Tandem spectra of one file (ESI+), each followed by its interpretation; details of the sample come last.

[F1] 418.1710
95.016 359
145.068 326
147.047 505
189.092 277 C12H13O2+
231.102 250
245.117 274
259.097 280 C15H15O4+
273.114 344 C16H17O4+
277.108 294 C15H17O5+
291.124 426 C16H19O5+
301.108 316 C17H17O5+
305.103 339 C16H17O6+
319.119 659 C17H19O6+
319.155 250
323.114 377 C16H19O7+
337.130 846 C17H21O7+
347.114 457 C18H19O7+
347.151 316
355.140 440 C17H23O8+
365.125 999 C18H21O8+
365.161 344
383.135 878 C18H23O9+
-> Likely formula C18H24O10 ([M+NH4]+, ion C18H28NO10+). (p = 0.91). Observed at 250 s.

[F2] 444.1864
215.107 217 C14H15O2+
257.118 279
285.113 248 C17H17O4+
299.129 355 C18H19O4+
301.144 198 C18H21O4+
303.123 245 C17H19O5+
317.103 201 C17H17O6+
317.139 338 C18H21O5+
327.123 331 C19H19O5+
331.119 236 C18H19O6+
345.096 188
345.134 641 C19H21O6+
349.129 300 C18H21O7+
363.107 294
363.145 730 C19H23O7+
373.129 487 C20H21O7+
381.118 231
381.156 271 C19H25O8+
391.140 903 C20H23O8+
409.110 232
409.150 999 C20H25O9+
427.166 361
-> Likely formula C20H26O10 ([M+NH4]+, ion C20H30NO10+). (p = 0.97). Observed at 251 s.

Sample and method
Source given for the study: environmental samples
Acquired on: Q Exactive
Preparation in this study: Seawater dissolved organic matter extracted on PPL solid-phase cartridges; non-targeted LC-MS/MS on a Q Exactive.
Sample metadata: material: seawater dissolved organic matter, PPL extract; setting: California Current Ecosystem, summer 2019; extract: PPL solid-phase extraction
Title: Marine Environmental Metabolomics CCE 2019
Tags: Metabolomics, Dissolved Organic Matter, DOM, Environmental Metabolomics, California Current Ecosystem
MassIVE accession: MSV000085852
